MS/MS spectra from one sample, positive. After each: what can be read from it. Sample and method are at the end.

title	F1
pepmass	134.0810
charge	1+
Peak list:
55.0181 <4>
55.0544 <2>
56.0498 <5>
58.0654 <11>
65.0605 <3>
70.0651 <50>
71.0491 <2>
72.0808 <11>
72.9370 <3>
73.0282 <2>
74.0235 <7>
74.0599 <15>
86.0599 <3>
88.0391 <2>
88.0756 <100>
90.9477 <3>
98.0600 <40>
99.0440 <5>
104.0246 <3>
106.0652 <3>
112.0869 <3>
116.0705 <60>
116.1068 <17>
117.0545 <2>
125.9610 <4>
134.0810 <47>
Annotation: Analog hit: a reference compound | CCCNC(C(=O)O)C(C)O | [M+H]+ | delta -28.0313 | -C2H4. 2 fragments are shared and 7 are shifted. Ion C5H12NO3+, neutral C5H11NO3. Treat the relationship as a lead only. Observed at 107 s.
Fragment ions: 134.0810 C5H12NO3+ (precursor); 116.0705 C5H10NO2+ (loss of H2O); 98.0600 C5H8NO+ (loss of 2 H2O); 88.0756 C4H10NO+ (loss of CH2O2); 88.0391 C3H6NO2+ (loss of C2H6O); 74.0599 C3H8NO+ (loss of C2H4O2); 74.0235 C2H4NO2+ (loss of C3H8O); 72.0808 C4H10N+ (loss of CH2O3); 70.0651 C4H8N+ (loss of CH2O2 + H2O); 56.0498 C3H6N+ (loss of C2H6O3)

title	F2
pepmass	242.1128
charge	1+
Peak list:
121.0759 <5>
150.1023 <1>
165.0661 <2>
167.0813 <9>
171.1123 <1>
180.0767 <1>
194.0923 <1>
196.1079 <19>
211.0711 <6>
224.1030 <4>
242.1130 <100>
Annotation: Ion C10H16N3O4+, likely [M+H]+ of C10H15N3O4; structure open. Observed at 104 s.
Fragment ions: 242.1130 C10H16N3O4+ (precursor); 224.1030 C10H14N3O3+ (loss of H2O); 211.0711 C9H11N2O4+ (loss of CH5N); 196.1079 C9H14N3O2+ (loss of CH2O2); 194.0923 C9H12N3O2+ (loss of CH4O2); 180.0767 C8H10N3O2+ (loss of C2H6O2); 171.1123 C8H15N2O2+ (loss of C2HNO2); 167.0813 C8H11N2O2+ (loss of C2H5NO2); 165.0661 C8H9N2O2+ (loss of C2H7NO2); 150.1023 C8H12N3+ (loss of C2H4O4); 121.0759 C7H9N2+ (loss of C3H7NO4)

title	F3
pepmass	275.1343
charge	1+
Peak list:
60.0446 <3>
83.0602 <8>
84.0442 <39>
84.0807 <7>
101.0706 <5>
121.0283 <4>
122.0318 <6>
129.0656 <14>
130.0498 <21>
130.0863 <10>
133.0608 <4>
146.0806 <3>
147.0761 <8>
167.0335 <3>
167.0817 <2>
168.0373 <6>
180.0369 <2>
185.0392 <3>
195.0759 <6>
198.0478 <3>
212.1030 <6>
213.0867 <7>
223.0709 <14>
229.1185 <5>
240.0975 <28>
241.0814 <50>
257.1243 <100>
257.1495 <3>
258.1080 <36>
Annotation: Ion C10H19N4O5+, likely [M+H]+ of C10H18N4O5; structure open. Likely class: Carboxylic acids and derivatives. Observed at 103 s.
Chance of each structure for C10H18N4O5 [M+H]+: H-Gln-Gln-OH, NC(=O)CCC(N)C(=O)NC(CCC(N)=O)C(=O)O: 42%; something else: 58%
Fragment ions: 258.1080 C10H16N3O5+ (loss of NH3); 257.1243 C10H17N4O4+ (loss of H2O); 240.0975 C10H14N3O4+ (loss of H2O + NH3); 213.0867 C9H13N2O4+ (loss of CH6N2O); 212.1030 C9H14N3O3+ (loss of CH5NO2); 195.0759 C9H11N2O3+ (loss of CH8N2O2); 147.0761 C5H11N2O3+ (loss of C5H8N2O2); 130.0863 C6H12NO2+ (loss of C4H7N3O3); 130.0498 C5H8NO3+ (loss of C5H11N3O2); 129.0656 C5H9N2O2+ (loss of C5H10N2O3); 101.0706 C4H9N2O+ (loss of C6H10N2O4); 84.0807 C5H10N+ (loss of C5H9N3O5); 84.0442 C4H6NO+ (loss of C6H13N3O4); 83.0602 C4H7N2+ (loss of C6H12N2O5)

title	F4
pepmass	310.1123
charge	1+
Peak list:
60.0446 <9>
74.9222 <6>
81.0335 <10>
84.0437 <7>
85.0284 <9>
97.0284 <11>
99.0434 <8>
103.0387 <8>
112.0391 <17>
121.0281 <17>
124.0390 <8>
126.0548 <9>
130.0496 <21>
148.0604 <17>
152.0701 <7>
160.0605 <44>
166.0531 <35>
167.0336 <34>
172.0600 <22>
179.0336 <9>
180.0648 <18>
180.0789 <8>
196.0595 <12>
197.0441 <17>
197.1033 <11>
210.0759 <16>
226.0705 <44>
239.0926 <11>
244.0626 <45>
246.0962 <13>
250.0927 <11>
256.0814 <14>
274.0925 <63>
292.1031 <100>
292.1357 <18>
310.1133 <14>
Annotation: Ion C11H20NO9+, likely [M+H]+ of C11H19NO9; structure open. Likely class: Organooxygen compounds. Observed at 113 s.
Chance of each structure for C11H19NO9 [M+H]+: N-acetylneuraminate, CC(=O)NC1C(O)CC(O)(C(=O)O)OC1C(O)C(O)CO: 10%; Aceneuramic acid, CC(=O)NC(C(O)CC(=O)C(=O)O)C(O)C(O)C(O)CO: 6%; CC(=O)NC(C(O)C(O)CO)C1OC(O)(C(=O)O)CC1O: 6%; something else: 78%
Fragment ions: 310.1133 C11H20NO9+ (precursor); 292.1031 C11H18NO8+ (loss of H2O); 274.0925 C11H16NO7+ (loss of 2 H2O); 256.0814 C11H14NO6+ (loss of 3 H2O); 250.0927 C9H16NO7+ (loss of C2H4O2); 246.0962 C10H16NO6+ (loss of CH2O2 + H2O); 226.0705 C10H12NO5+ (loss of CH8O4); 210.0759 C10H12NO4+ (loss of CH8O5); 197.1033 C10H15NO3+•; 197.0441 C9H9O5+ (loss of C2H11NO4); 196.0595 C9H10NO4+ (loss of C2H10O5); 180.0648 C9H10NO3+ (loss of C2H10O6); 179.0336 C9H7O4+ (loss of C2H13NO5); 172.0600 C7H10NO4+ (loss of C4H10O5); 167.0336 C8H7O4+ (loss of C3H13NO5); 160.0605 C6H10NO4+ (loss of C5H10O5); 152.0701 C8H10NO2+ (loss of C3H10O7); 148.0604 C5H10NO4+ (loss of C6H10O5); 130.0496 C5H8NO3+ (loss of C6H12O6); 126.0548 C6H8NO2+ (loss of C5H12O7); 124.0390 C6H6NO2+ (loss of C5H14O7); 121.0281 C7H5O2+ (loss of C4H15NO7); 112.0391 C5H6NO2+ (loss of C6H14O7); 103.0387 C4H7O3+; 99.0434 C5H7O2+; 97.0284 C5H5O2+; 85.0284 C4H5O2+; 84.0437 C4H6NO+; 81.0335 C5H5O+; 60.0446 C2H6NO+

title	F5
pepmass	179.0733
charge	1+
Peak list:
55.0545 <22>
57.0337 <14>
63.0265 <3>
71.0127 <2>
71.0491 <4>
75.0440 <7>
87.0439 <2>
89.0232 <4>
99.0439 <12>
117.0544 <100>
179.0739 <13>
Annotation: Level 2: C7H14O3S | [M+H]+ | C(C[S+](C)C)C(O)CC(=O)[O-]. Belongs to Hydroxy acids and derivatives. Observed at 105 s.
Fragment ions: 179.0739 C7H15O3S+ (precursor); 117.0544 C5H9O3+ (loss of C2H6S); 99.0439 C5H7O2+ (loss of C2H8OS); 89.0232 C3H5O3+ (loss of C4H10S); 87.0439 C4H7O2+ (loss of C3H8OS); 75.0440 C3H7O2+ (loss of C4H8OS); 71.0491 C4H7O+ (loss of C3H8O2S); 71.0127 C3H3O2+ (loss of C4H12OS); 63.0265 C2H7S+ (loss of C5H8O3); 57.0337 C3H5O+ (loss of C4H10O2S); 55.0545 C4H7+ (loss of C3H8O3S)

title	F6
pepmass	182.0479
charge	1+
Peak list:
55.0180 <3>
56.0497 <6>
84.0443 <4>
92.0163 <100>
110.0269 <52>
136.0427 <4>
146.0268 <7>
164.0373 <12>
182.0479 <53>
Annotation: Ion C5H12NO4S+, likely [M+H]+ of C5H11NO4S; structure open. Observed at 103 s.
Chance of each structure for C5H11NO4S [M+H]+: 3-(2-aminoethylsulfonyl)propanoic acid, NCCS(=O)(=O)CCC(=O)O: 39%; something else: 61%
Fragment ions: 182.0479 C5H12NO4S+ (precursor); 164.0373 C5H10NO3S+ (loss of H2O); 146.0268 C5H8NO2S+ (loss of 2 H2O); 110.0269 C2H8NO2S+ (loss of C3H4O2); 92.0163 C2H6NOS+ (loss of C3H6O3); 84.0443 C4H6NO+ (loss of CH6O3S); 56.0497 C3H6N+ (loss of C2H6O4S)

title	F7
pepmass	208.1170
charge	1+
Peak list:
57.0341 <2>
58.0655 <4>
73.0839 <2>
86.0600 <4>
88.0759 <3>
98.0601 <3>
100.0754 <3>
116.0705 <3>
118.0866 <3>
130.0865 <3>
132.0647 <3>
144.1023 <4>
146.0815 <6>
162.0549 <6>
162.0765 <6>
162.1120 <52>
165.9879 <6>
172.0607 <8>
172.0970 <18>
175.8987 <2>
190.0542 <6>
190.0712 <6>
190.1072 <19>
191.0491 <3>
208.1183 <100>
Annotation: Ion C8H18NO5+, likely [M+H]+ of C8H17NO5; structure open. Likely class: Carboxylic acids and derivatives. Observed at 109 s.
Chance of each structure for C8H17NO5 [M+H]+: CC(C)(NCC(O)C(O)CO)C(=O)O: 8%; CCC(NCC(O)C(O)CO)C(=O)O (in silico): 3%; something else: 89%
Fragment ions: 208.1183 C8H18NO5+ (precursor); 190.1072 C8H16NO4+ (loss of H2O); 172.0970 C8H14NO3+ (loss of 2 H2O); 162.1120 C7H16NO3+ (loss of CH2O2); 162.0765 C6H12NO4+ (loss of C2H6O); 146.0815 C6H12NO3+ (loss of C2H6O2); 144.1023 C7H14NO2+ (loss of CH2O2 + H2O); 132.0647 C5H10NO3+ (loss of C3H8O2); 130.0865 C6H12NO2+ (loss of C2H6O3); 118.0866 C5H12NO2+ (loss of C3H6O3); 116.0705 C5H10NO2+ (loss of C3H8O3); 100.0754 C5H10NO+ (loss of C3H8O4); 98.0601 C5H8NO+ (loss of C3H10O4); 88.0759 C4H10NO+ (loss of C4H8O4); 86.0600 C4H8NO+ (loss of C4H10O4); 58.0655 C3H8N+ (loss of C5H10O5); 57.0341 C3H5O+ (loss of C5H13NO4)

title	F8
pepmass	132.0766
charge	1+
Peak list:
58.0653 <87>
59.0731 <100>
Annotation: Ion C4H10N3O2+, likely [M+H]+ of C4H9N3O2; structure open. Observed at 111 s.
Fragment ions: 58.0653 C3H8N+ (loss of CH2N2O2)

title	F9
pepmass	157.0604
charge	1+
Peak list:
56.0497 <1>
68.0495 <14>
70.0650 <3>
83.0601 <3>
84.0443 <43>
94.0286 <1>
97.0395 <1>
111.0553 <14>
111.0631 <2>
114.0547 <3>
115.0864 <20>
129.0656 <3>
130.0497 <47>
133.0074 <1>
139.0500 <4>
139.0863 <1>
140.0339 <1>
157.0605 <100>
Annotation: Ion formula C6H9N2O3+; adduct and structure open. Observed at 110 s.
Chance of each structure for C6H10N2O4 [M+H-H2O]+: 2-amino-5-formamido-5-oxopentanoic acid, NC(CCC(=O)NC=O)C(=O)O: 16%; something else: 84%
Fragment ions: 157.0605 C6H9N2O3+ (precursor); 139.0500 C6H7N2O2+ (loss of H2O); 130.0497 C5H8NO3+ (loss of HCN); 129.0656 C5H9N2O2+ (loss of CO); 114.0547 C5H8NO2+ (loss of HNCO); 111.0553 C5H7N2O+ (loss of CH2O2); 84.0443 C4H6NO+ (loss of C2H3NO2); 83.0601 C4H7N2+ (loss of C2H2O3); 70.0650 C4H8N+ (loss of C2HNO3); 68.0495 C4H6N+ (loss of C2H3NO3)

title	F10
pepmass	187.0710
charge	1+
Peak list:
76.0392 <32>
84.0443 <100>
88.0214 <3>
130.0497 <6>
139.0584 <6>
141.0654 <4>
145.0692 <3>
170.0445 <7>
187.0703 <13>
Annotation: Level 3: related to the [M+H]+ ion of Glutamylglycine, NC(CCC(=O)NCC(=O)O)C(=O)O, with -H2O (-18.0106 Da). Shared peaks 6, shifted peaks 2. Ion formula C7H11N2O4+. Reads as water lost: an anhydro form, or an in-source dehydration ion of the same compound. The link is tentative. Observed at 110 s.
Fragment ions: 187.0703 C7H11N2O4+ (precursor); 170.0445 C7H8NO4+ (loss of NH3); 141.0654 C6H9N2O2+ (loss of CH2O2); 130.0497 C5H8NO3+ (loss of C2H3NO); 84.0443 C4H6NO+ (loss of C3H5NO3); 76.0392 C2H6NO2+ (loss of C5H5NO2)

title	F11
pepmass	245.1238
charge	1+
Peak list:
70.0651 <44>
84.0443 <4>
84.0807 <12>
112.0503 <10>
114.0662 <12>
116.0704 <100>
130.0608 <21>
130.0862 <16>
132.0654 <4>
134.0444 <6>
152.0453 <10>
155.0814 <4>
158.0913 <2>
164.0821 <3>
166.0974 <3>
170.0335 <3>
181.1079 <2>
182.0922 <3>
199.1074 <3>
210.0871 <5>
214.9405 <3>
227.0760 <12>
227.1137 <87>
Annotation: Ion C9H17N4O4+, likely [M+H]+ of C9H16N4O4; structure open. Likely class: Carboxylic acids and derivatives. Observed at 106 s.
Chance of each structure for C9H16N4O4 [M+H]+: NC(CCCNc1nc(O)c(CO)[nH]1)C(=O)O (in silico): 7%; CC1(O)NC(=NC(CCCN)C(=O)O)NC1=O: 5%; something else: 88%
Fragment ions: 227.1137 C9H15N4O3+ (loss of H2O); 210.0871 C9H12N3O3+ (loss of H2O + NH3); 152.0453 C6H6N3O2+ (loss of C3H11NO2); 134.0444 C4H8NO4+ (loss of C5H9N3); 130.0862 C6H12NO2+ (loss of C3H5N3O2); 130.0608 C4H8N3O2+ (loss of C5H9NO2); 116.0704 C5H10NO2+ (loss of C4H7N3O2); 114.0662 C4H8N3O+ (loss of C5H9NO3); 112.0503 C4H6N3O+ (loss of C5H11NO3); 84.0807 C5H10N+ (loss of C4H7N3O4); 70.0651 C4H8N+ (loss of C5H9N3O4)

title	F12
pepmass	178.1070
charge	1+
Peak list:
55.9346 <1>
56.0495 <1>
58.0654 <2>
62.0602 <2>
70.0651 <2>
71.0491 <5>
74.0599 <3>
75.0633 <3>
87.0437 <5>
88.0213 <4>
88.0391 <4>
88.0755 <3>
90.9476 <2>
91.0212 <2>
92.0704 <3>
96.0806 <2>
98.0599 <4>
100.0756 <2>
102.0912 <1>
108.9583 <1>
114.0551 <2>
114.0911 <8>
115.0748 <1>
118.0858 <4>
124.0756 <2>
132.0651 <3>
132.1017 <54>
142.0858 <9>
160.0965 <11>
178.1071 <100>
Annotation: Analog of 2-Amino-4-ethoxy-3-hydroxybutanoic acid (CCOCC(O)C(N)C(=O)O); mass difference +14.0157, +CH2. 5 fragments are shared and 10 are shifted. Likely C7H15NO4, observed as [M+H]+. The scaffold is a hypothesis. Observed at 109 s.
Fragment ions: 178.1071 C7H16NO4+ (precursor); 160.0965 C7H14NO3+ (loss of H2O); 142.0858 C7H12NO2+ (loss of 2 H2O); 132.1017 C6H14NO2+ (loss of CH2O2); 132.0651 C5H10NO3+ (loss of C2H6O); 124.0756 C7H10NO+ (loss of 3 H2O); 118.0858 C5H12NO2+ (loss of C2H4O2); 115.0748 C6H11O2+ (loss of CH5NO2); 114.0911 C6H12NO+ (loss of CH2O2 + H2O); 102.0912 C5H12NO+ (loss of C2H4O3); 100.0756 C5H10NO+ (loss of C2H6O3); 96.0806 C6H10N+ (loss of CH6O4); 88.0755 C4H10NO+ (loss of C3H6O3); 88.0391 C3H6NO2+ (loss of C4H10O2); 74.0599 C3H8NO+ (loss of C4H8O3); 71.0491 C4H7O+ (loss of C3H9NO3); 70.0651 C4H8N+ (loss of C3H8O4); 56.0495 C3H6N+ (loss of C4H10O4)

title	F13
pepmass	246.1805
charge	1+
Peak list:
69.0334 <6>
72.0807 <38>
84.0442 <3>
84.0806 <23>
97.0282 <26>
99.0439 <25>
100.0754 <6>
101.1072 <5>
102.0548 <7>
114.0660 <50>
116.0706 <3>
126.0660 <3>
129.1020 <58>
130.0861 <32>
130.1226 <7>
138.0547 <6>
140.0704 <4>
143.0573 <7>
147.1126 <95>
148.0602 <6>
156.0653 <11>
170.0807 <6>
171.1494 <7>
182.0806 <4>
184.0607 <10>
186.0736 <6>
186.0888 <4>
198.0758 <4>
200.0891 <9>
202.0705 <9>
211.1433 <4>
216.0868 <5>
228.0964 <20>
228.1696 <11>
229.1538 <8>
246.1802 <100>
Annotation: Ion C11H24N3O3+, likely [M+H]+ of C11H23N3O3; structure open. Likely class: Carboxylic acids and derivatives. Observed at 108 s.
Chance of each structure for C11H23N3O3 [M+H]+: Valyllysine, CC(C)C(N)C(=O)NC(CCCCN)C(=O)O: 31%; something else: 69%
Fragment ions: 246.1802 C11H24N3O3+ (precursor); 229.1538 C11H21N2O3+ (loss of NH3); 228.1696 C11H22N3O2+ (loss of H2O); 171.1494 C9H19N2O+ (loss of C2H5NO2); 147.1126 C6H15N2O2+ (loss of C5H9NO); 130.1226 C7H16NO+ (loss of C4H8N2O2); 130.0861 C6H12NO2+ (loss of C5H12N2O); 129.1020 C6H13N2O+ (loss of C5H11NO2); 114.0660 C4H8N3O+ (loss of C7H16O2); 102.0548 C4H8NO2+ (loss of C7H16N2O); 101.1072 C5H13N2+ (loss of C6H11NO3); 100.0754 C5H10NO+ (loss of C6H14N2O2); 99.0439 C5H7O2+ (loss of C6H17N3O); 97.0282 C5H5O2+ (loss of C6H19N3O); 84.0806 C5H10N+ (loss of C6H14N2O3); 72.0807 C4H10N+ (loss of C7H14N2O3); 69.0334 C4H5O+ (loss of C7H19N3O2)

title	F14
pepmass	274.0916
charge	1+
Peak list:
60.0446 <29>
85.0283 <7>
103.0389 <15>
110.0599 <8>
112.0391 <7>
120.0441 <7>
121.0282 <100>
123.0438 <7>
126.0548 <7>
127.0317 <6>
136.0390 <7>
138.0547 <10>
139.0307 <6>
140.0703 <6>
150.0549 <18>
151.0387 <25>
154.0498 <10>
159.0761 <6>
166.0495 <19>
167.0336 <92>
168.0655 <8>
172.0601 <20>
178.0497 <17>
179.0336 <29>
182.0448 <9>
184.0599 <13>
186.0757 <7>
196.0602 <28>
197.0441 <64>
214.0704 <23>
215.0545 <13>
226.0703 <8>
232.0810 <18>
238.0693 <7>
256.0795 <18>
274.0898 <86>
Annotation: Putatively N-acetylneuraminate (C11H19NO9, [M+H-2H2O]+): CC(=O)NC1C(O)CC(O)(C(=O)O)OC1C(O)C(O)CO. Class: Organooxygen compounds. Observed at 105 s.
Fragment ions: 274.0898 C11H16NO7+ (precursor); 232.0810 C9H14NO6+ (loss of C2H2O); 215.0545 C9H11O6+ (loss of C2H5NO); 214.0704 C9H12NO5+ (loss of C2H4O2); 197.0441 C9H9O5+ (loss of C2H7NO2); 196.0602 C9H10NO4+ (loss of C2H6O3); 184.0599 C8H10NO4+ (loss of C3H6O3); 182.0448 C8H8NO4+ (loss of C3H8O3); 179.0336 C9H7O4+ (loss of C2H9NO3); 178.0497 C9H8NO3+ (loss of C2H8O4); 172.0601 C7H10NO4+ (loss of C4H6O3); 168.0655 C8H10NO3+ (loss of C3H6O4); 167.0336 C8H7O4+ (loss of C3H9NO3); 166.0495 C8H8NO3+ (loss of C3H8O4); 154.0498 C7H8NO3+ (loss of C4H8O4); 151.0387 C8H7O3+ (loss of C3H9NO4); 150.0549 C8H8NO2+ (loss of C3H8O5); 140.0703 C7H10NO2+ (loss of C4H6O5); 138.0547 C7H8NO2+ (loss of C4H8O5); 136.0390 C7H6NO2+ (loss of C4H10O5); 126.0548 C6H8NO2+ (loss of C5H8O5); 123.0438 C7H7O2+ (loss of C4H9NO5); 121.0282 C7H5O2+ (loss of C4H11NO5); 120.0441 C7H6NO+ (loss of C4H10O6); 112.0391 C5H6NO2+ (loss of C6H10O5); 110.0599 C6H8NO+ (loss of C5H8O6); 103.0389 C4H7O3+ (loss of C7H9NO4); 85.0283 C4H5O2+ (loss of C7H11NO5); 60.0446 C2H6NO+

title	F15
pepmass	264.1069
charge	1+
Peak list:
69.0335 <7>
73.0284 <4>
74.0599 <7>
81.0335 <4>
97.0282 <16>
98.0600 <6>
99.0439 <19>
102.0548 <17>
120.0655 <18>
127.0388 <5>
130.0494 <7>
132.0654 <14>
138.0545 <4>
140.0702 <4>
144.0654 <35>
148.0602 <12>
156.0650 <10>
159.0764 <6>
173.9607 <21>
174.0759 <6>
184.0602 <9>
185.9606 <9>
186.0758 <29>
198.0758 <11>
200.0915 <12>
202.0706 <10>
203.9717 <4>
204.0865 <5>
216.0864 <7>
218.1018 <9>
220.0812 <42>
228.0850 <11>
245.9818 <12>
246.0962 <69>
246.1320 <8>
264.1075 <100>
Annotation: Ion formula C10H18NO7+; adduct and structure open. Observed at 105 s.
Fragment ions: 264.1075 C10H18NO7+ (precursor); 246.0962 C10H16NO6+ (loss of H2O); 220.0812 C8H14NO6+ (loss of C2H4O); 218.1018 C9H16NO5+ (loss of CH2O2); 216.0864 C9H14NO5+ (loss of CH4O2); 204.0865 C8H14NO5+ (loss of C2H4O2); 202.0706 C8H12NO5+ (loss of C2H6O2); 200.0915 C9H14NO4+ (loss of CH2O2 + H2O); 198.0758 C9H12NO4+ (loss of CH6O3); 186.0758 C8H12NO4+ (loss of C2H6O3); 184.0602 C8H10NO4+ (loss of C2H8O3); 174.0759 C7H12NO4+ (loss of C3H6O3); 156.0650 C7H10NO3+ (loss of C3H8O4); 148.0602 C5H10NO4+ (loss of C5H8O3); 144.0654 C6H10NO3+ (loss of C4H8O4); 140.0702 C7H10NO2+ (loss of C3H8O5); 138.0545 C7H8NO2+ (loss of C3H10O5); 132.0654 C5H10NO3+ (loss of C5H8O4); 130.0494 C5H8NO3+ (loss of C5H10O4); 127.0388 C6H7O3+ (loss of C4H11NO4); 120.0655 C4H10NO3+ (loss of C6H8O4); 102.0548 C4H8NO2+ (loss of C6H10O5); 99.0439 C5H7O2+ (loss of C5H11NO5); 98.0600 C5H8NO+ (loss of C5H10O6); 97.0282 C5H5O2+ (loss of C5H13NO5); 81.0335 C5H5O+ (loss of C5H13NO6); 74.0599 C3H8NO+ (loss of C7H10O6); 73.0284 C3H5O2+ (loss of C7H13NO5); 69.0335 C4H5O+ (loss of C6H13NO6)

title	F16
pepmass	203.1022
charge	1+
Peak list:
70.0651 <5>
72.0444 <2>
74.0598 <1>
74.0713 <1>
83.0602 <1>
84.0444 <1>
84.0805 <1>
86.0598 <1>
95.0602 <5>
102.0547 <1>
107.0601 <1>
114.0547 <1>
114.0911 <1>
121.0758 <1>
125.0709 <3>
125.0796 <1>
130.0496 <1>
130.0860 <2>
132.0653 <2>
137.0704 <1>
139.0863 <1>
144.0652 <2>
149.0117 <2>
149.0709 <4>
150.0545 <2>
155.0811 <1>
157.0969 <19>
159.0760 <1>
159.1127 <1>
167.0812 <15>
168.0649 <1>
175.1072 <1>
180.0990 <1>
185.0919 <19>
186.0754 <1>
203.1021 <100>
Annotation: Ion formula C8H15N2O4+; adduct and structure open. Observed at 108 s.
Fragment ions: 203.1021 C8H15N2O4+ (precursor); 185.0919 C8H13N2O3+ (loss of H2O); 175.1072 C7H15N2O3+ (loss of CO); 167.0812 C8H11N2O2+ (loss of 2 H2O); 159.1127 C7H15N2O2+ (loss of CO2); 159.0760 C6H11N2O3+ (loss of C2H4O); 157.0969 C7H13N2O2+ (loss of CH2O2); 155.0811 C7H11N2O2+ (loss of CH4O2); 150.0545 C8H8NO2+ (loss of 2 H2O + NH3); 149.0709 C8H9N2O+ (loss of 3 H2O); 144.0652 C6H10NO3+ (loss of C2H5NO); 139.0863 C7H11N2O+ (loss of CH2O2 + H2O); 137.0704 C7H9N2O+ (loss of CH6O3); 132.0653 C5H10NO3+ (loss of C3H5NO); 130.0860 C6H12NO2+ (loss of C2H3NO2); 130.0496 C5H8NO3+ (loss of C3H7NO); 125.0709 C6H9N2O+ (loss of C2H6O3); 121.0758 C7H9N2+ (loss of CH6O4); 114.0911 C6H12NO+ (loss of C2H3NO3); 107.0601 C6H7N2+ (loss of C2H8O4); 95.0602 C5H7N2+ (loss of C3H8O4); 86.0598 C4H8NO+ (loss of C4H7NO3); 84.0805 C5H10N+ (loss of C3H5NO4); 83.0602 C4H7N2+ (loss of C4H8O4); 74.0598 C3H8NO+ (loss of C5H7NO3); 72.0444 C3H6NO+ (loss of C5H9NO3); 70.0651 C4H8N+ (loss of C4H7NO4)

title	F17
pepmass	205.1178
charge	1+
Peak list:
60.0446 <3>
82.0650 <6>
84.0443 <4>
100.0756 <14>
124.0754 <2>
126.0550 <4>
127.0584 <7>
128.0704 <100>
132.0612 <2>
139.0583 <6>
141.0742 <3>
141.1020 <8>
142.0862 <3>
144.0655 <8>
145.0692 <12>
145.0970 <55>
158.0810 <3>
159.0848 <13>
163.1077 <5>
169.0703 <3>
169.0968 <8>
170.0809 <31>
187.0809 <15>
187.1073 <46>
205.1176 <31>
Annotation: Ion C8H17N2O4+, likely [M+H]+ of C8H16N2O4; structure open. Observed at 106 s.
Chance of each structure for C8H16N2O4 [M+H]+: 2-acetamido-6-amino-5-hydroxyhexanoic acid, CC(=O)NC(CCC(O)CN)C(=O)O (in silico): 5%; N6-Acetyl-5S-hydroxy-lysine, CC(=O)NCC(O)CCC(N)C(=O)O: 5%; something else: 90%
Fragment ions: 205.1176 C8H17N2O4+ (precursor); 187.1073 C8H15N2O3+ (loss of H2O); 170.0809 C8H12NO3+ (loss of H2O + NH3); 169.0968 C8H13N2O2+ (loss of 2 H2O); 163.1077 C6H15N2O3+ (loss of C2H2O); 145.0970 C6H13N2O2+ (loss of C2H4O2); 144.0655 C6H10NO3+ (loss of C2H7NO); 141.1020 C7H13N2O+ (loss of CH2O2 + H2O); 128.0704 C6H10NO2+ (loss of C2H7NO2); 100.0756 C5H10NO+ (loss of C3H7NO3); 82.0650 C5H8N+ (loss of C3H9NO4)

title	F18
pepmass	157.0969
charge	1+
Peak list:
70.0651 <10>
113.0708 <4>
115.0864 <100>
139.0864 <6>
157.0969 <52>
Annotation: Ion formula C7H13N2O2+; adduct and structure open. Possibly formed in the source. Observed at 105 s.
Fragment ions: 157.0969 C7H13N2O2+ (precursor); 139.0864 C7H11N2O+ (loss of H2O); 115.0864 C5H11N2O+ (loss of C2H2O); 70.0651 C4H8N+ (loss of C3H5NO2)

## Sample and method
Source: Homo sapiens
Method: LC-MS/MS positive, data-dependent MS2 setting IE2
Extract: wet
Treatment: omnivore diet
Material: stool
Study: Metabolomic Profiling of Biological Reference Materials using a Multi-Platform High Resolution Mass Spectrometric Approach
